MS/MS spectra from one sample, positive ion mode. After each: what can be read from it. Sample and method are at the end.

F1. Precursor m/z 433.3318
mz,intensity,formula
145.101,6,C11H13+
147.113,8,
161.131,7,C12H17+
173.135,6,
255.209,57,C19H27+
256.216,14,
273.219,74,C19H29O+
274.224,18,
415.322,31,C27H43O3+ loss of H2O
433.332,100,precursor
Interpretation: Ion C27H45O4+, likely [M+H]+ of C27H44O4; structure open. (p = 0.91). Eluted at 475 s.

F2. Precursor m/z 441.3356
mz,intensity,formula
109.100,13,C8H13+
159.115,14,
177.164,23,C13H21+
229.048,20,
299.258,55,C18H35O3+
395.329,28,C28H43O+ loss of CH2O2
396.338,14,
422.268,20,
423.327,70,C29H43O2+ loss of H2O
441.336,100,precursor
Interpretation: The ion is C29H45O3+. (p = 0.99). Eluted at 405 s.

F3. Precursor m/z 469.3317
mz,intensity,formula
145.101,8,C11H13+
161.132,8,C12H17+
175.146,7,C13H19+
221.192,7,
275.164,14,C17H23O3+
411.289,8,C27H39O3+ loss of C3H6O
439.316,8,C29H43O3+ loss of CH2O
451.322,32,C30H43O3+ loss of H2O
452.323,9,
469.330,100,
Interpretation: Tentative composition C30H45O4+. (p = 0.87). Eluted at 377 s.

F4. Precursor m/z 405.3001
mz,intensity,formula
159.117,14,C12H15+
173.133,8,C13H17+
199.144,11,
337.249,13,C24H33O+ loss of CH8O3
355.261,12,C24H35O2+ loss of CH6O2
369.277,54,C25H37O2+ loss of 2 H2O
371.284,8,
387.288,92,C25H39O3+ loss of H2O
388.290,26,
405.301,100,precursor
Interpretation: The ion is C25H41O4+. Class: Steroids and steroid derivatives. (p = 0.99). Eluted at 369 s.

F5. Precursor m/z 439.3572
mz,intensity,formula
95.088,18,
121.102,17,C9H13+
135.117,21,C10H15+
175.148,21,C13H19+
201.164,16,C15H21+
219.175,15,C15H23O+
245.190,41,C17H25O+
273.223,21,C19H29O+
421.351,20,
439.356,100,precursor
Interpretation: The ion is C30H47O2+. (p = 0.99). Eluted at 509 s.

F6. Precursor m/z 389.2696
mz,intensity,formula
145.101,10,C11H13+
147.115,14,C11H15+
161.131,7,C12H17+
213.166,8,
309.258,18,C23H33+ loss of CH4O4
325.253,38,C23H33O+ loss of CH2O2 + H2O
353.246,14,C24H33O2+ loss of 2 H2O
371.258,100,C24H35O3+ loss of H2O
372.261,23,
373.271,35,
Interpretation: The ion is C24H37O4+. Class: Steroids and steroid derivatives. (p = 1.00). Eluted at 360 s.

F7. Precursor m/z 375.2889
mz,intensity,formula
109.105,8,
135.118,16,
149.132,10,C11H17+
149.147,9,
215.174,15,
217.198,11,
235.165,8,
332.221,10,
357.276,100,C24H37O2+ loss of H2O
358.286,18,
Interpretation: The ion is C24H39O3+. Class: Steroids and steroid derivatives. (p = 1.00). Eluted at 380 s.

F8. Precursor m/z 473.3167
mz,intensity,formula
173.039,8,
249.067,36,C13H14O3P+
305.126,56,
306.133,11,
361.191,100,C21H30O3P+
362.193,16,
417.253,43,C25H38O3P+ loss of C4H8
418.262,11,
471.329,8,
473.318,82,precursor
Interpretation: Ion C29H46O3P+, likely [M+H]+ of C29H45O3P; structure open. Class: Benzene and substituted derivatives. (p = 0.91). Eluted at 686 s.
Structure candidates for C29H45O3P [M+H]+, most likely first: CC(C)(C)c1ccc(OP(C)(=O)Oc2ccc(C(C)(C)C)cc2C(C)(C)C)c(C(C)(C)C)c1, p=25%; bis(2,4-ditert-butylphenyl) methyl phosphite, COP(Oc1ccc(C(C)(C)C)cc1C(C)(C)C)Oc1ccc(C(C)(C)C)cc1C(C)(C)C, p=14%; Cc1cc(C(C)(C)C)c(OP(O)Oc2ccc(C(C)(C)C)cc2C(C)(C)C)c(C(C)(C)C)c1, p=11%; not listed, p=50%

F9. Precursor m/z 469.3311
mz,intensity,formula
95.086,9,C7H11+
121.102,7,C9H13+
135.115,10,
149.132,11,C11H17+
207.173,8,C14H23O+
275.165,17,C17H23O3+
411.291,8,C27H39O3+ loss of C3H6O
439.318,11,C29H43O3+ loss of CH2O
451.319,29,C30H43O3+ loss of H2O
469.332,100,precursor
Interpretation: The ion is C30H45O4+. (p = 1.00). Eluted at 376 s.

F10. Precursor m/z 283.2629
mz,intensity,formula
85.102,41,
97.102,21,C7H13+
139.111,27,C9H15O+
153.129,32,
167.142,19,C11H19O+
199.169,23,C12H23O2+ loss of C6H12
247.243,65,C18H31+ loss of 2 H2O
265.250,100,C18H33O+ loss of H2O
266.258,31,
283.265,48,precursor
Interpretation: The ion is C18H35O2+. (p = 1.00). Eluted at 488 s.

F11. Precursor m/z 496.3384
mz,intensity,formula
86.099,5,
104.105,14,
125.001,13,C2H6O4P+
184.073,66,C5H15NO4P+
185.076,6,
221.191,5,C15H25O+
455.346,5,
457.346,9,
478.329,4,C24H49NO6P+ loss of H2O
496.341,100,precursor
Interpretation: The ion is C24H51NO7P+. Class: Glycerophospholipids. (p = 1.00). Eluted at 437 s.

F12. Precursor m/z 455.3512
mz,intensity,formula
123.116,22,C9H15+
133.099,19,
159.117,25,C12H15+
161.132,34,C12H17+
163.149,22,C12H19+
221.156,28,
410.840,33,
437.341,51,C30H45O2+ loss of H2O
439.324,20,
455.351,100,precursor
Interpretation: The ion is C30H47O3+. (p = 1.00). Eluted at 375 s.

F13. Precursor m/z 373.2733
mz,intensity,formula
119.079,8,
133.101,10,C10H13+
159.116,17,C12H15+
171.115,10,
185.135,10,
261.186,17,C17H25O2+
355.262,100,C24H35O2+ loss of H2O
356.265,25,
371.237,10,
373.272,61,precursor
Interpretation: The ion is C24H37O3+. Class: Steroids and steroid derivatives. (p = 1.00). Eluted at 369 s.

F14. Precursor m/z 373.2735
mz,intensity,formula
81.072,13,
145.101,17,C11H13+
146.108,12,
213.167,11,
255.208,13,C19H27+
261.184,12,C17H25O2+
337.251,18,C24H33O+ loss of 2 H2O
355.262,100,C24H35O2+ loss of H2O
356.264,30,
373.272,82,precursor
Interpretation: The ion is C24H37O3+. Class: Steroids and steroid derivatives. (p = 1.00). Eluted at 368 s.

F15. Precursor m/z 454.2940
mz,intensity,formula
155.010,30,C3H8O5P+
173.023,9,
216.061,7,C5H15NO6P+
229.047,15,
313.214,5,C14H34O5P+
313.274,75,C19H37O3+
314.276,23,
436.282,33,C21H43NO6P+ loss of H2O
439.320,9,
454.293,100,precursor
Interpretation: lysophosphatidylethanolamine; LPE 16:0; C21H44NO7P; [M+H]+. Eluted at 431 s.

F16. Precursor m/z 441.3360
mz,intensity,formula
109.102,30,C8H13+
121.100,22,C9H13+
149.134,21,
173.133,23,C13H17+
177.164,59,C13H21+
203.177,19,
247.169,25,C16H23O2+
423.323,56,C29H43O2+ loss of H2O
439.359,56,
441.335,100,precursor
Interpretation: The ion is C29H45O3+. (p = 0.98). Eluted at 459 s.

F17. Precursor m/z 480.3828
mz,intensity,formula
133.101,5,C10H13+
201.164,8,C15H21+
219.175,10,C15H23O+
245.189,15,C17H25O+
273.221,6,C19H29O+
381.312,7,C27H41O+ loss of C5H9NO
409.345,8,C29H45O+ loss of C3H5NO
421.349,11,C30H45O+ loss of C2H5NO
439.357,100,C30H47O2+ loss of C2H3N
440.357,23,
Interpretation: The ion is C32H50NO2+. This ion alone may not settle the call. (p = 0.95). Eluted at 514 s.

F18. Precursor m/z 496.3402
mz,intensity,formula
104.107,30,C5H14NO+
124.999,8,C2H6O4P+
184.074,61,C5H15NO4P+
200.156,3,
313.271,8,C19H37O3+
455.364,4,
478.305,4,
478.338,5,
493.256,4,
496.342,100,precursor
Interpretation: lysophosphatidylcholine; LPC 16:0; C24H50NO7P; [M+H]+. Eluted at 436 s.

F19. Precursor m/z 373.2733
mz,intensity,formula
145.103,16,
159.118,12,
211.145,13,
213.164,15,C16H21+
247.171,14,C16H23O2+
261.183,17,C17H25O2+
355.265,100,C24H35O2+ loss of H2O
356.263,13,
371.296,13,
373.274,45,precursor
Interpretation: The ion is C24H37O3+. (p = 0.99). Eluted at 370 s.

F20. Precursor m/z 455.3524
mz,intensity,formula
135.116,17,C10H15+
149.131,17,C11H17+
193.158,15,C13H21O+
261.184,53,C17H25O2+
397.314,14,
419.331,18,C30H43O+ loss of 2 H2O
437.343,78,C30H45O2+ loss of H2O
438.345,23,
441.333,16,C29H45O3+ loss of CH2
455.353,100,precursor
Interpretation: The ion is C30H47O3+. Class: Prenol lipids. (p = 1.00). Eluted at 407 s.

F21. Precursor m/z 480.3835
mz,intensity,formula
135.116,9,C10H15+
149.131,7,C11H17+
207.173,7,C14H23O+
219.172,9,
227.181,8,
245.190,14,C17H25O+
246.195,7,
421.344,17,C30H45O+ loss of C2H5NO
439.357,100,C30H47O2+ loss of C2H3N
440.359,19,
Interpretation: The ion is C32H50NO2+. This ion alone may not settle the call. (p = 0.96). Eluted at 512 s.

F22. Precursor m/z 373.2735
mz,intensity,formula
77.041,11,
159.118,20,
176.156,9,
213.168,12,
302.235,12,
337.252,14,C24H33O+ loss of 2 H2O
353.266,12,
355.264,100,C24H35O2+ loss of H2O
371.201,16,
371.292,13,
Interpretation: The ion is C24H37O3+. Class: Steroids and steroid derivatives. (p = 0.99). Eluted at 371 s.

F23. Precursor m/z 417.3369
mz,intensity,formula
137.059,100,C8H9O2+
138.068,7,
149.134,6,
175.111,6,C12H15O+
177.091,8,C11H13O2+
205.159,12,C14H21O+
215.179,6,C16H23+
293.283,12,C20H37O+
386.681,6,
417.336,35,precursor
Interpretation: The ion is C27H45O3+. (p = 0.95). Eluted at 515 s.

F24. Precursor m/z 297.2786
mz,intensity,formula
83.085,26,C6H11+
95.084,16,
125.096,15,C8H13O+
125.134,18,
135.117,25,C10H15+
149.129,16,
247.238,30,
248.256,14,
265.251,93,C18H33O+ loss of CH4O
297.278,100,precursor
Interpretation: The ion is C19H37O2+. Class: Fatty Acyls. (p = 0.99). Eluted at 578 s.

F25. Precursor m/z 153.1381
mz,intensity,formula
109.089,10,
112.075,9,
127.124,6,C7H15N2+ loss of C2H2
153.138,100,precursor
Interpretation: The ion is C9H17N2+. (p = 0.95). Eluted at 828 s.

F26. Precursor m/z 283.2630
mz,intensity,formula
109.102,18,C8H13+
135.117,25,C10H15+
139.113,25,
153.126,25,
157.121,19,C9H17O2+
199.169,17,C12H23O2+ loss of C6H12
247.243,65,C18H31+ loss of 2 H2O
265.252,100,C18H33O+ loss of H2O
266.256,27,
283.263,52,precursor
Interpretation: The ion is C18H35O2+. (p = 1.00). Eluted at 490 s.

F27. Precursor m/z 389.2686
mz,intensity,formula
147.118,26,C11H15+
175.149,13,C13H19+
309.260,11,
317.130,10,
325.249,32,
353.247,18,C24H33O2+ loss of 2 H2O
355.270,15,
371.258,100,C24H35O3+ loss of H2O
372.263,28,
373.270,23,
Interpretation: The ion is C24H37O4+. (p = 0.99). Eluted at 362 s.
Structure candidates for C24H36O4 [M+H]+, most likely first: 3,12-Diketocholanic acid, CC(CCC(=O)O)C1CCC2C3CCC4CC(=O)CCC4(C)C3CC(=O)C12C, p=8%; 7,12-Dioxo-5beta-cholan-24-oic acid, CC(CCC(=O)O)C1CCC2C3C(=O)CC4CCCCC4(C)C3CC(=O)C12C, p=4%; not listed, p=88%

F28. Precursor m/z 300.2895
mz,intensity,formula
109.103,6,
110.089,6,
141.017,7,
142.044,7,
182.104,6,
191.179,6,
212.213,13,
282.277,100,C18H36NO+ loss of H2O
283.281,14,
287.690,15,
Interpretation: The ion is C18H38NO2+. (p = 1.00). Eluted at 399 s.

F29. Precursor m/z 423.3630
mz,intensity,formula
95.086,23,C7H11+
109.102,13,C8H13+
161.132,14,C12H17+
177.164,16,C13H21+
189.164,12,C14H21+
201.164,12,C15H21+
203.178,21,C15H23+
217.192,18,
405.351,14,C30H45+ loss of H2O
423.364,100,precursor
Interpretation: The ion is C30H47O+. (p = 0.98). Eluted at 496 s.

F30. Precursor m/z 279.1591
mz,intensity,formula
81.072,5,
117.090,6,C6H13O2+
149.023,100,C8H5O3+
174.090,5,
185.099,5,
241.982,6,
246.161,5,
249.027,5,
255.162,16,
257.144,11,
Interpretation: Ion C16H23O4+, likely [M+H]+ of C16H22O4; structure open. Class: Benzene and substituted derivatives. (p = 0.92). Eluted at 466 s.
Structure candidates for C16H22O4 [M+H]+, most likely first: Diisobutyl phthalate, CC(C)COC(=O)c1ccccc1C(=O)OCC(C)C, p=7%; Dibutyl phthalate, CCCCOC(=O)c1ccccc1C(=O)OCCCC, p=6%; Octyl hydrogen phthalate, CCCCCCCCOC(=O)c1ccccc1C(=O)O, p=3%; not listed, p=84%

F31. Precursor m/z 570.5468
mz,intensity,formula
266.284,14,C18H36N+
268.265,5,C17H34NO+
282.279,3,C18H36NO+
284.295,12,C18H38NO+
285.287,3,
534.523,8,C35H68NO2+ loss of 2 H2O
552.534,37,C35H70NO3+ loss of H2O
553.539,12,
554.542,3,
570.548,100,precursor
Interpretation: [M+H]+ of Cer 35:0;O3, C35H71NO4. (p = 0.95). Eluted at 800 s.

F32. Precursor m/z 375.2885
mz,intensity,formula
145.100,8,C11H13+
175.150,11,
189.162,7,C14H21+
201.169,6,
206.154,8,
217.197,8,
357.280,100,C24H37O2+ loss of H2O
358.288,16,
373.233,8,
373.278,8,
Interpretation: The ion is C24H39O3+. Class: Steroids and steroid derivatives. (p = 1.00). Eluted at 379 s.

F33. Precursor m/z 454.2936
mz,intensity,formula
155.008,25,
173.022,13,
229.042,25,
282.282,14,
313.273,100,C19H37O3+
314.277,34,
381.240,23,C18H38O6P+ loss of C3H7NO
436.277,27,
439.318,48,
454.296,97,precursor
Interpretation: Fragments are those of a lysophosphatidylethanolamine. Mass fits LPE 16:0, C21H44NO7P, as [M+H]+. Eluted at 430 s.

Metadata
Source: Mus musculus
Acquired on: maXis
Preparation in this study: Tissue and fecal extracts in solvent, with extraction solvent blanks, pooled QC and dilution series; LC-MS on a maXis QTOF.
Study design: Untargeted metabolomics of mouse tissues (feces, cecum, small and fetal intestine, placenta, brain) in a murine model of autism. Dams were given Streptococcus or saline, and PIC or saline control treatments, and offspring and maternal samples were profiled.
Material: cecum
Dataset: CalTech murine model autism study
